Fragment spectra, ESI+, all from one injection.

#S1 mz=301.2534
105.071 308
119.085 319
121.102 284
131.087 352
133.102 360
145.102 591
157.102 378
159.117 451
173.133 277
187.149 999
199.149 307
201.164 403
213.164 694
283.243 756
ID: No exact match. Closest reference: 14-(hydroxymethyl)-5,9-dimethyltetracyclo[11.2.1.0,.0,]hexadecan-5-ol, CC1(O)CCCC2(C)C1CCC13CC(CO)C(CCC12)C3 ([M+H-H2O]+ 275.2369), shifted by +26.0157 (+C2H2). That gives C21H33O+. Reads as C2H2 more (two carbons and a double bond). The scaffold is a hypothesis. Retention 298 s.
Peak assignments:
  105.071 C8H9+
  119.085 C9H11+
  121.102 C9H13+
  131.087 C10H11+
  133.102 C10H13+
  145.102 C11H13+
  157.102 C12H13+
  159.117 C12H15+
  173.133 C13H17+
  187.149 C14H19+
  199.149 C15H19+
  201.164 C15H21+
  213.164 C16H21+
  283.243 C21H31+

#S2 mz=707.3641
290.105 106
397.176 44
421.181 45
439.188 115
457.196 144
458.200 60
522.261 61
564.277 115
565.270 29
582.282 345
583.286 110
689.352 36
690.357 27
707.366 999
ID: No confident match or formula. Retention 295 s.

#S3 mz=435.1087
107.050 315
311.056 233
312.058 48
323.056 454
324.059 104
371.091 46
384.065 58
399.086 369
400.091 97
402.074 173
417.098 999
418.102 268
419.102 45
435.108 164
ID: Ion C24H19O8+, likely [M+H]+ of C24H18O8; structure open. Retention 243 s.
Peak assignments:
  107.050 C7H7O+
  311.056 C17H11O6+
  323.056 C18H11O6+
  371.091 C23H15O5+
  399.086 C24H15O6+
  417.098 C24H17O7+
  435.108 C24H19O8+ precursor

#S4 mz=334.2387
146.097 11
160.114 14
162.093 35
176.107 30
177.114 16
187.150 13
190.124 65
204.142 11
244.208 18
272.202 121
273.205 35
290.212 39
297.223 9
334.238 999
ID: Composition C20H32NO3+; not identified further. Retention 258 s.
Peak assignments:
  146.097 C10H12N+
  162.093 C10H12NO+
  176.107 C11H14NO+
  187.150 C14H19+
  190.124 C12H16NO+
  244.208 C17H26N+
  272.202 C18H26NO+
  290.212 C18H28NO2+
  334.238 C20H32NO3+ precursor

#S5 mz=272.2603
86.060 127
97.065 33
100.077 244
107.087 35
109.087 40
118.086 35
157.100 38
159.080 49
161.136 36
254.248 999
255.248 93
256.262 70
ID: Ion C16H34NO2+, likely [M+H]+ of C16H33NO2; structure open. Retention 323 s.
Peak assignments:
  86.060 C4H8NO+
  100.077 C5H10NO+
  254.248 C16H32NO+
Structure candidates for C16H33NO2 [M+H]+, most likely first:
  0.11 CCCCCCCCCCCCN1CCOC(O)C1 (in silico)
  0.89 other

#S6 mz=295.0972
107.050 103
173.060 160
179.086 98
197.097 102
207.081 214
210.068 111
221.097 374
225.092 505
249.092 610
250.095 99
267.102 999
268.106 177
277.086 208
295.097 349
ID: Composition C18H15O4+; not identified further. Retention 224 s.
Peak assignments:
  107.050 C7H7O+
  173.060 C11H9O2+
  179.086 C14H11+
  197.097 C14H13O+
  207.081 C15H11O+
  221.097 C16H13O+
  225.092 C15H13O2+
  249.092 C17H13O2+
  267.102 C17H15O3+
  277.086 C18H13O3+
  295.097 C18H15O4+ precursor

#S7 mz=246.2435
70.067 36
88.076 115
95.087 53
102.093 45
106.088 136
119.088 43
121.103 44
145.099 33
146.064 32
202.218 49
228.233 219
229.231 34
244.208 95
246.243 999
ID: Composition C14H32NO2+; not identified further. Retention 276 s.
Peak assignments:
  95.087 C7H11+
  121.103 C9H13+
  202.218 C12H28NO+
  228.233 C14H30NO+
  246.243 C14H32NO2+ precursor

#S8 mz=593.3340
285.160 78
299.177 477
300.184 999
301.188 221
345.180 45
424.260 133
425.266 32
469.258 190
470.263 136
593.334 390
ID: Ion C33H45N4O6+, likely [M+H]+ of C33H44N4O6; structure open. Likely class: Tetrapyrroles and derivatives. Retention 264 s.
Peak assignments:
  299.177 C18H23N2O2+
  300.184 C15H26NO5+
  424.260 C25H34N3O3+
  469.258 C28H37O6+
  593.334 C33H45N4O6+ precursor
Structure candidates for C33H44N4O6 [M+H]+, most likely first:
  0.49 Urobilinogen, CCC1=C(C)C(Cc2[nH]c(Cc3[nH]c(CC4NC(=O)C(C)=C4CC)c(C)c3CCC(=O)O)c(CCC(=O)O)c2C)NC1=O
  0.04 CCC=C(C)C(Cc1[nH]c(C=C2N=C(CC3NC(=O)C(C)=C3CC)C(C)=C2CCC(=O)O)c(CCC(=O)O)c1C)NC=O
  0.47 other

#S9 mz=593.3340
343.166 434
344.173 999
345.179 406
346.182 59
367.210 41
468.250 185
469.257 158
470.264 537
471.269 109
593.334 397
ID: Ion C33H45N4O6+, likely [M+H]+ of C33H44N4O6; structure open. Likely class: Tetrapyrroles and derivatives. Retention 251 s.
Peak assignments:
  367.210 C27H27O+
  468.250 C26H34N3O5+
  470.264 C26H36N3O5+
  593.334 C33H45N4O6+ precursor
Structure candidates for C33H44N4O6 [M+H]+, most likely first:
  0.49 Urobilinogen, CCC1=C(C)C(Cc2[nH]c(Cc3[nH]c(CC4NC(=O)C(C)=C4CC)c(C)c3CCC(=O)O)c(CCC(=O)O)c2C)NC1=O
  0.03 CCC1=C(C)C(Cc2[nH]c(Cc3[nH]c(CC4NC(=O)C(CC)=C4C)c(C)c3CCC(=O)O)c(CCC(=O)O)c2C)NC1=O
  0.03 CCC=C(C)C(Cc1[nH]c(C=C2N=C(CC3NC(=O)C(C)=C3CC)C(C)=C2CCC(=O)O)c(CCC(=O)O)c1C)NC=O
  0.45 other

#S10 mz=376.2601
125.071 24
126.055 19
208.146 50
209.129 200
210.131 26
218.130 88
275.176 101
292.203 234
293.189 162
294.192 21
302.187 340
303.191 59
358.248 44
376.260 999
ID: Composition C21H34N3O3+; not identified further. Retention 331 s.
Peak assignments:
  125.071 C6H9N2O+
  126.055 C6H8NO2+
  208.146 C11H18N3O+
  209.129 C11H17N2O2+
  218.130 C12H16N3O+
  275.176 C16H23N2O2+
  292.203 C16H26N3O2+
  293.189 C16H25N2O3+
  302.187 C17H24N3O2+
  376.260 C21H34N3O3+ precursor

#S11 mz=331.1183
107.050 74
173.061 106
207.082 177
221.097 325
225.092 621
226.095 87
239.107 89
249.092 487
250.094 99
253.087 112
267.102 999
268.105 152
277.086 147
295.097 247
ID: Ion C18H19O6+, likely [M+H]+ of C18H18O6; structure open. Retention 225 s.
Peak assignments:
  107.050 C7H7O+
  173.061 C11H9O2+
  207.082 C15H11O+
  221.097 C16H13O+
  225.092 C15H13O2+
  239.107 C16H15O2+
  249.092 C17H13O2+
  253.087 C16H13O3+
  267.102 C17H15O3+
  277.086 C18H13O3+
  295.097 C18H15O4+

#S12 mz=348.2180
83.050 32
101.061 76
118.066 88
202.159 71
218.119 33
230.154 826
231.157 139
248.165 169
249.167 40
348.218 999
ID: Composition C20H30NO4+; not identified further. Retention 230 s.
Peak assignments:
  101.061 C5H9O2+
  118.066 C8H8N+
  202.159 C14H20N+
  230.154 C15H20NO+
  248.165 C15H22NO2+
  348.218 C20H30NO4+ precursor

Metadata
Species: Diceros bicornis
Instrument: maXis
Study design: Serum metabolomes of three rhinoceros species (black, greater one-horned, southern white) were profiled by untargeted LC-MS/MS. Serum was analysed undigested and after in vitro digestion, with blanks, pools and standards as controls.
Preparation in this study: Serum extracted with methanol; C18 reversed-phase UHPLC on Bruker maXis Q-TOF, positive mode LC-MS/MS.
Material: serum
Extract: methanol
Title: SD Zoo - Rhino serum - 2020
Keywords: Rhino, serum metabolome
